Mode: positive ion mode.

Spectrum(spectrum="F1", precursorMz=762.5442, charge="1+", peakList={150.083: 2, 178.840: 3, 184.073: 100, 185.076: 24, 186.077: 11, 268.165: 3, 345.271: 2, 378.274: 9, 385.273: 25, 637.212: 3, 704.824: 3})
[M+H]+ of PC O-36:7, C44H76NO7P (rule-based lipid annotation).
Peak formulas, by exact mass: 385.273 = C25H37O3+; 378.274 = C19H41NO4P+; 184.073 = C5H15NO4P+

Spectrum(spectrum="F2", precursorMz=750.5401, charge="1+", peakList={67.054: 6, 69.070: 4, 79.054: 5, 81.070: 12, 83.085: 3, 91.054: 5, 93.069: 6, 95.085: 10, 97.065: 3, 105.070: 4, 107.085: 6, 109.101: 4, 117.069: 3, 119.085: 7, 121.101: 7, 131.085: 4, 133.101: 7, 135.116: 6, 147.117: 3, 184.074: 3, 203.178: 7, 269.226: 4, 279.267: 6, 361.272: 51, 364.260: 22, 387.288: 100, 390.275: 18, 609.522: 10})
[M+H]+ of PE O-38:6, C43H76NO7P. (p = 0.96).
Peak formulas, by exact mass: 609.522 = C41H69O3+; 390.275 = C20H41NO4P+; 387.288 = C25H39O3+; 364.260 = C18H39NO4P+; 361.272 = C23H37O3+; 279.267 = C19H35O+; 203.178 = C15H23+; 135.116 = C10H15+; 133.101 = C10H13+; 121.101 = C9H13+; 119.085 = C9H11+; 107.085 = C8H11+; 105.070 = C8H9+; 95.085 = C7H11+; 93.069 = C7H9+; 91.054 = C7H7+; 81.070 = C6H9+; 79.054 = C6H7+; 67.054 = C5H7+

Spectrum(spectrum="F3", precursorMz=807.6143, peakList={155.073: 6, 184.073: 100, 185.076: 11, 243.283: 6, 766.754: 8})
No annotation.

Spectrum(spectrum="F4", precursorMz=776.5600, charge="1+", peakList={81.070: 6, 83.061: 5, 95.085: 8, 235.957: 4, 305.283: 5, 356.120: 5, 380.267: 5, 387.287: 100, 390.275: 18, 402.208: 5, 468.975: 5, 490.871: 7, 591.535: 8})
Composition C45H79NO7P+; not identified further. (p = 1.00).
Peak formulas, by exact mass: 390.275 = C20H41NO4P+; 387.287 = C25H39O3+; 305.283 = C21H37O+; 95.085 = C7H11+; 81.070 = C6H9+

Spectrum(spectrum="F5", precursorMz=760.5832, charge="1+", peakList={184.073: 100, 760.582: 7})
Likely formula C42H82NO8P ([M+H]+, ion C42H83NO8P+). Class: Glycerophospholipids. (p = 0.94).
Peak formulas, by exact mass: 760.582 = C42H83NO8P+ precursor; 184.073 = C5H15NO4P+

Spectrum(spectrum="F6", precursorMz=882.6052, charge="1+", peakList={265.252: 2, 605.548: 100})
Lipid: PI 36:1 (C45H85O13P, [M+NH4]+). Only the total of carbons and double bonds is known.
Peak formulas, by exact mass: 605.548 = C39H73O4+

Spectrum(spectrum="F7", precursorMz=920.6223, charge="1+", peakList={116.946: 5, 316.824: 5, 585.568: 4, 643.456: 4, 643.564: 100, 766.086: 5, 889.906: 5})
[M+NH4]+ of PI 39:3, C48H87O13P (rule-based lipid annotation).
Peak formulas, by exact mass: 643.564 = C42H75O4+

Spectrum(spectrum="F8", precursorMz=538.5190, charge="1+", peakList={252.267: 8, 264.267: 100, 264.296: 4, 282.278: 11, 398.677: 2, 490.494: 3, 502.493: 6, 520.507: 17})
Level 3: Cer 18:1;O2/16:0 | C34H67NO3 | [M+H]+.
Peak formulas, by exact mass: 520.507 = C34H66NO2+ (H2O lost); 282.278 = C18H36NO+; 264.267 = C18H34N+; 252.267 = C17H34N+

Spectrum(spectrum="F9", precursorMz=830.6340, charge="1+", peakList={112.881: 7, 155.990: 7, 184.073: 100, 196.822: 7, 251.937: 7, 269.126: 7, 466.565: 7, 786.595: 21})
No annotation.

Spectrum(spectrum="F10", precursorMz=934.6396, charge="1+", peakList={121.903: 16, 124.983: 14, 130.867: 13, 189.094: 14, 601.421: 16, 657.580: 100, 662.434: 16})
Lipid: PI 40:3 (C49H89O13P, [M+NH4]+). Only the total of carbons and double bonds is known.
Peak formulas, by exact mass: 657.580 = C43H77O4+; 601.421 = C33H62O7P+

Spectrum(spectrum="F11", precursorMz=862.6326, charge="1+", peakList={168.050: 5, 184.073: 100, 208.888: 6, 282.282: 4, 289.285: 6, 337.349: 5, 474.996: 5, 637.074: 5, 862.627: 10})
Lipid: PC 42:6 (C50H88NO8P, [M+H]+). Only the total of carbons and double bonds is known.
Peak formulas, by exact mass: 862.627 = C50H89NO8P+ precursor; 184.073 = C5H15NO4P+

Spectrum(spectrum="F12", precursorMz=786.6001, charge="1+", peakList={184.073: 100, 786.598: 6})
Composition C44H85NO8P+; not identified further. (p = 1.00).
Peak formulas, by exact mass: 786.598 = C44H85NO8P+ precursor; 184.073 = C5H15NO4P+

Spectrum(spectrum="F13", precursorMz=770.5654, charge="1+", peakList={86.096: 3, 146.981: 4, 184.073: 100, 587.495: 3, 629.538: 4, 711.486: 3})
Likely formula C43H80NO8P ([M+H]+, ion C43H81NO8P+). (p = 0.93).
Peak formulas, by exact mass: 184.073 = C5H15NO4P+

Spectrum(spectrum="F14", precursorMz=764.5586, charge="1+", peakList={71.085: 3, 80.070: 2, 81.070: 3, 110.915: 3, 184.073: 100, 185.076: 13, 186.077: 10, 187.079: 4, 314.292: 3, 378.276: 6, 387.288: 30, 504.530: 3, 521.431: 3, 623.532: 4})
Lipid: PC O-36:6 (C44H78NO7P, [M+H]+).
Peak formulas, by exact mass: 387.288 = C25H39O3+; 378.276 = C19H41NO4P+; 184.073 = C5H15NO4P+

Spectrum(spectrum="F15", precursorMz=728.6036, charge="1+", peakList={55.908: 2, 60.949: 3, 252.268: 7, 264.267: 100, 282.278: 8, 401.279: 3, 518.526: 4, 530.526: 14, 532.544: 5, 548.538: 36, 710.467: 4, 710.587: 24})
Head-group and chain ions give hexosylceramide: HexCer 18:1;O2/18:0, C42H81NO8, [M+H]+.
Peak formulas, by exact mass: 710.587 = C42H80NO7+ (H2O lost); 548.538 = C36H70NO2+; 532.544 = C36H70NO+; 530.526 = C36H68NO+; 282.278 = C18H36NO+; 264.267 = C18H34N+; 252.268 = C17H34N+

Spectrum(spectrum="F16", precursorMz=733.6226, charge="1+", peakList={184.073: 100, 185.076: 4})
Likely formula C41H85N2O6P ([M+H]+, ion C41H86N2O6P+). Class: Sphingolipids. (p = 1.00).
Peak formulas, by exact mass: 184.073 = C5H15NO4P+

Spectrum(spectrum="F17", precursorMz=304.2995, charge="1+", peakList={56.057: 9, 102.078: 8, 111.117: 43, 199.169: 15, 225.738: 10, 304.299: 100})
Composition C21H38N+; not identified further. (p = 0.92).
Peak formulas, by exact mass: 304.299 = C21H38N+ precursor; 111.117 = C8H15+

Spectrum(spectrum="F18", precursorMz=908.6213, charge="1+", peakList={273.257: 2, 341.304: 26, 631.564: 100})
phosphatidylinositol; PI 38:2; C47H87O13P; [M+NH4]+.
Peak formulas, by exact mass: 631.564 = C41H75O4+; 341.304 = C21H41O3+

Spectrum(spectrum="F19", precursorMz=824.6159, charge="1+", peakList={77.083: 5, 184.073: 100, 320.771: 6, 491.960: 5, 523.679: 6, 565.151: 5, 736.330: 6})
Composition C47H87NO8P+; not identified further. (p = 0.90).
Peak formulas, by exact mass: 184.073 = C5H15NO4P+

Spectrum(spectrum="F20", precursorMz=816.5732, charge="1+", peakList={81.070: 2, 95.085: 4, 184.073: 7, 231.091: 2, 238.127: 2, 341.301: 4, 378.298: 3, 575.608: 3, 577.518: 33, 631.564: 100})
Level 3: PS 38:2 | C44H82NO10P | [M+H]+. Only the total of carbons and double bonds is known.
Peak formulas, by exact mass: 631.564 = C41H75O4+; 577.518 = C37H69O4+

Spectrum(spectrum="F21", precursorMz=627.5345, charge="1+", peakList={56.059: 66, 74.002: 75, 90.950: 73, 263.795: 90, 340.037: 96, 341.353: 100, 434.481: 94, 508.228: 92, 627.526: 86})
Unassigned.

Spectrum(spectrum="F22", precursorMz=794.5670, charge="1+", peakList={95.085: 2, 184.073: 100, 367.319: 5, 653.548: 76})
Composition C45H81NO8P+; not identified further. (p = 0.99).
Peak formulas, by exact mass: 653.548 = C43H73O4+; 367.319 = C23H43O3+; 184.073 = C5H15NO4P+

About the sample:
Organism: Homo sapiens
Mass spectrometer: Thermo Q Exactive Orbitrap
Sample: extract: butanol-methanol 1:1; strain: CWR22res; material: prostate cancer cells; genotype: THEM6 overexpression; condition: CWR22res_T6_OE; chromatography: Reversed phase; Acquity CSH C18 (100 x 2.1mm, 1.7um)
Project: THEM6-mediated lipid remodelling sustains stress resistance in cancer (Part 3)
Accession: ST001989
